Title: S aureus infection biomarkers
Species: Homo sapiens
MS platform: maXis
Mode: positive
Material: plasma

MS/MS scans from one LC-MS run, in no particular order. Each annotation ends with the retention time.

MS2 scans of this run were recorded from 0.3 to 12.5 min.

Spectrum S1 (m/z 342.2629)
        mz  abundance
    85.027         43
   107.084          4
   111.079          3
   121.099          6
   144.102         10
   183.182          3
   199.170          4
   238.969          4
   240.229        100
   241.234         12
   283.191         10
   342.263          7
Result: Ion formula C19H36NO4+; adduct and structure open. Likely class: Fatty Acyls. Eluted at 312 s.

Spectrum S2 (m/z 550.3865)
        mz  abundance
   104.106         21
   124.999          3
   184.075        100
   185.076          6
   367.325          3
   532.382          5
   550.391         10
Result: [M+H]+ of LPC 20:1, C28H56NO7P. Eluted at 442 s.

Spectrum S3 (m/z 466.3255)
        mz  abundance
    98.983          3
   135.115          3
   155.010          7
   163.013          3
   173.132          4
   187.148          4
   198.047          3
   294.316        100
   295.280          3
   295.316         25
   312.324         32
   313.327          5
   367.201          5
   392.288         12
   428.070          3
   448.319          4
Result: [M+H]+ of LPE O-18:1, C23H48NO6P; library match, given at the level the spectrum supports. (ether lysophosphatidylethanolamine). Eluted at 434 s.

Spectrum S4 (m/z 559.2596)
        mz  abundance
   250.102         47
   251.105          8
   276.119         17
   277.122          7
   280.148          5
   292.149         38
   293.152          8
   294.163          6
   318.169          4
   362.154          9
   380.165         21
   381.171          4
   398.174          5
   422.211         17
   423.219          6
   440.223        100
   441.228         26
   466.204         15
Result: Ion C33H36FN2O5+, likely [M+H]+ of C33H35FN2O5; structure open. Likely class: Pyrroles. Eluted at 349 s.

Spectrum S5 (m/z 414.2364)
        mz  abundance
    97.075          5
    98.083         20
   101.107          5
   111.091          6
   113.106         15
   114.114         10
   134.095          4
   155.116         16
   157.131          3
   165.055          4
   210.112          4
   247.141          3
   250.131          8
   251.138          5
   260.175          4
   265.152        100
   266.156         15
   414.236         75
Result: Cc1cccc(C)c1NC(=O)CN1CCN(CC(O)COc2ccccc2O)CC1 or a close isomer (C23H31N3O4, [M+H]+). Likely class: Phenol ethers. Eluted at 220 s.
Possible structures for C23H31N3O4 [M+H]+ (probability): Cc1cccc(C)c1NC(=O)CN1CCN(CC(O)COc2ccccc2O)CC1 (0.30); Cc1cccc(C)c1NC(=O)CN1CCN(CC(O)COc2ccc(O)cc2)CC1 (in silico) (0.11); something else (0.59)

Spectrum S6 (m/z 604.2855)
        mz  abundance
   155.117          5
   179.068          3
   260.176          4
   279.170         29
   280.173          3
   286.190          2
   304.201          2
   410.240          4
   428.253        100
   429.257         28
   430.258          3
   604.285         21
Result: Ion C30H42N3O10+, likely [M+H]+ of C30H41N3O10; structure open. Eluted at 223 s.
Possible structures for C30H41N3O10 [M+H]+ (probability): COc1ccccc1OCC(CN1CCN(CC(=O)Nc2c(C)cccc2C)CC1)OC1OC(C(=O)O)C(O)C(O)C1O (in silico) (0.16); something else (0.84)

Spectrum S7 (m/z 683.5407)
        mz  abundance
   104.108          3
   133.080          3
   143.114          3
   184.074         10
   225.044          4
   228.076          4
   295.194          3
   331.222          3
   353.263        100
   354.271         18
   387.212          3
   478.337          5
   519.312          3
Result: Ion formula C38H76NaO8+; adduct and structure open. Eluted at 462 s.

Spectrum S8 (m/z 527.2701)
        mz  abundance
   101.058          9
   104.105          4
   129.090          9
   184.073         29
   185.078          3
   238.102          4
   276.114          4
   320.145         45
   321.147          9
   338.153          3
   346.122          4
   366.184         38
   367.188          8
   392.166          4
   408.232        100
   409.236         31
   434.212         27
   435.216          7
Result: Ion C33H36FN2O3+, likely [M+H]+ of C33H35FN2O3; structure open. Likely class: Pyrroles. Eluted at 445 s.
Possible structures for C33H35FN2O3 [M+H]+ (probability): CCOC(=O)CCCCn1c(-c2ccc(F)cc2)c(-c2ccccc2)c(C(=O)Nc2ccccc2)c1C(C)C (in silico) (0.22); something else (0.78)

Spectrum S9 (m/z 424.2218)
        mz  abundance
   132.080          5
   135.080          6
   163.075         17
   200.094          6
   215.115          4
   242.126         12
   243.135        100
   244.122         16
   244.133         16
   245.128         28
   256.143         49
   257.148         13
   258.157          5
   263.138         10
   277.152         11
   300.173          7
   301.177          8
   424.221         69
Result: Ion C24H30N3O4+, likely [M+H]+ of C24H29N3O4; structure open. Eluted at 291 s.

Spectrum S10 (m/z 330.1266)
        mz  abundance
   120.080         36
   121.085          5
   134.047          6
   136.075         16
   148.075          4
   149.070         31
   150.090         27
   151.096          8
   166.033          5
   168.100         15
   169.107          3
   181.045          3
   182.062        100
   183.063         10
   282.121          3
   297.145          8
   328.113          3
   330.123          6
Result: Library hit: Ufiprazole; C17H19N3O2S; [M+H]+; COc1ccc2[nH]c(SCc3ncc(C)c(OC)c3C)nc2c1. Regioisomers cannot be ruled out by MS2. Compound class: Organoheterocyclic compounds > Benzimidazoles. Eluted at 223 s.

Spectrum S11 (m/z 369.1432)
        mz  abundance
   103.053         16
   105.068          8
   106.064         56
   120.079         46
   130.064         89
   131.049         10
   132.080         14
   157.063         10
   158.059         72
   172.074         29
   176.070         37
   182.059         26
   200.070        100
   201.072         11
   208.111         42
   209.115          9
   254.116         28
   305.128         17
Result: Ion C20H21N2O5+, likely [M+H]+ of C20H20N2O5; structure open. Likely class: Carboxylic acids and derivatives. Eluted at 247 s.
Possible structures for C20H20N2O5 [M+H]+ (probability): O=C(O)CC(N=Cc1ccccc1)C(=O)NC(Cc1ccccc1)C(=O)O (in silico) (0.13); O=C(O)CC1NC(c2ccccc2)N(C(Cc2ccccc2)C(=O)O)C1=O (in silico) (0.05); something else (0.82)

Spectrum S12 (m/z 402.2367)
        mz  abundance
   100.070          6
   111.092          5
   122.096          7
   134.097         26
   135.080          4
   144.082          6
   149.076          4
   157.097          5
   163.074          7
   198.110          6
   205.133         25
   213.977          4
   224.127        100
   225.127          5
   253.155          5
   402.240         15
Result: Ion C22H32N3O4+, likely [M+H]+ of C22H31N3O4; structure open. Eluted at 199 s.
Possible structures for C22H31N3O4 [M+H]+ (probability): COc1ccccc1OCC(O)CNCCNCC(=O)Nc1c(C)cccc1C (in silico) (0.17); something else (0.83)

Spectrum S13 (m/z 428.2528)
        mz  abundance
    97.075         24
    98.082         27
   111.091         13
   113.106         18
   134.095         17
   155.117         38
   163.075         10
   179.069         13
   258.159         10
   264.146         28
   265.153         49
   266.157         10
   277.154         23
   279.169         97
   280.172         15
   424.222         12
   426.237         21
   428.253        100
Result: C24H33N3O4, [M+H]+: Ranolazine or an isomer (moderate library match). C(C(O)COc1ccccc1OC)N1CCN(CC(=O)Nc2c(C)cccc2C)CC1. (Phenol ethers). Eluted at 237 s.

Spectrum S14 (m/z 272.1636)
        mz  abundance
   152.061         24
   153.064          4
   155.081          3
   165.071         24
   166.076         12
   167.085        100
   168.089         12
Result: Level 2: Diphenhydramine-N-oxide | C17H21NO2 | [M+H]+ | C[N+](C)([O-])CCOC(c1ccccc1)c1ccccc1. Eluted at 254 s.

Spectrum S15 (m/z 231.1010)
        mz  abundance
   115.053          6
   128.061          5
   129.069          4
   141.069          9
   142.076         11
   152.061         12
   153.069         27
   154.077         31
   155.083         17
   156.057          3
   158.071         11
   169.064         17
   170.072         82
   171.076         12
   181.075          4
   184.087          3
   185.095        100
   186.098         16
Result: Ion C14H15O3+, likely [M+H]+ of C14H14O3; structure open. Likely class: Naphthalenes. Eluted at 297 s.

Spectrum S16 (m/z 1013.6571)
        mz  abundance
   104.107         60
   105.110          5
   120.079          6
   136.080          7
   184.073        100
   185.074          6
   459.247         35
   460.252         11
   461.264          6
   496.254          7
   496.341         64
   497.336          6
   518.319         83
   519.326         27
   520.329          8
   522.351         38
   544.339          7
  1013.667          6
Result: Ion formula C48H100N2NaO14P2+; adduct and structure open. Likely class: Glycerophospholipids. Eluted at 397 s.

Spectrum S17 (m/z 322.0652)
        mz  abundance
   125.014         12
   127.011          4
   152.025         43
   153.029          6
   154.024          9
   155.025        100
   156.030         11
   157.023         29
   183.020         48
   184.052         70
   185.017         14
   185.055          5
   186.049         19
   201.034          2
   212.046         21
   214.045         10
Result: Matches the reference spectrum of Clopidogrel. Formula C16H16ClNO2S, ion [M+H]+, structure COC(=O)C(c1ccccc1Cl)N1CCc2sccc2C1. Belongs to Carboxylic acids and derivatives. Eluted at 309 s.

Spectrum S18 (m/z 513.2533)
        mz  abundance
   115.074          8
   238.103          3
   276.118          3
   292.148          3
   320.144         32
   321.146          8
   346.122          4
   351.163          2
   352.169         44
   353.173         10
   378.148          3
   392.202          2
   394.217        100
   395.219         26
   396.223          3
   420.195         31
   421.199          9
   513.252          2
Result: Ion C32H34FN2O3+, likely [M+H]+ of C32H33FN2O3; structure open. Likely class: Pyrroles. Eluted at 429 s.
Possible structures for C32H33FN2O3 [M+H]+ (probability): COC(=O)CCCCn1c(-c2ccc(F)cc2)c(-c2ccccc2)c(C(=O)Nc2ccccc2)c1C(C)C (in silico) (0.22); something else (0.78)

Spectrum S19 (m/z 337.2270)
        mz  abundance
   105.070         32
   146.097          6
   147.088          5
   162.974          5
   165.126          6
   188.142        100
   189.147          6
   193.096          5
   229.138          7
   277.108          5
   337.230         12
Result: Ion formula C22H29N2O+; adduct and structure open. Likely class: Piperidines. Eluted at 241 s.

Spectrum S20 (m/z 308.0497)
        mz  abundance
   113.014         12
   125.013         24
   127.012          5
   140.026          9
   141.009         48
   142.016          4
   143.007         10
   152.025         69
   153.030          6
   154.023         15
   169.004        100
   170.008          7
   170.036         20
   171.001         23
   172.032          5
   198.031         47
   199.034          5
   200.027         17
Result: C15H14ClNO2S, [M+H]+: Clopidogrel carboxylic acid or an isomer (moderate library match). c1cccc(Cl)c1C(C(=O)O)N1CCc2sccc2C1. Belongs to Organic acids and derivatives / Carboxylic acids and derivatives. Eluted at 195 s.

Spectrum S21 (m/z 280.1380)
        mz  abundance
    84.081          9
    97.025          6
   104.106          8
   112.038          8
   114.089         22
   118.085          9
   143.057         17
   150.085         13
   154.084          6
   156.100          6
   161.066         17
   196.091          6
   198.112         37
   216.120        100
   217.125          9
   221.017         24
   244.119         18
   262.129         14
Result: Ion C11H22NO7+, likely [M+H]+ of C11H21NO7; structure open. Likely class: Carboxylic acids and derivatives. Eluted at 20 s.
Possible structures for C11H21NO7 [M+H]+ (probability): CC(C)C(NCC(=O)C(O)C(O)C(O)CO)C(=O)O (0.22); N-(1-Deoxy-1-fructosyl)valine, CC(C)C(NCC1(O)OC(CO)C(O)C1O)C(=O)O (0.20); N-(1-deoxy-fructopyranos-1-yl)-valine betaine, CC(C)C(NCC1(O)OCC(O)C(O)C1O)C(=O)O (0.19); CC(C)C(NC(C=O)C(O)C(O)C(O)CO)C(=O)O (0.08); something else (0.31)
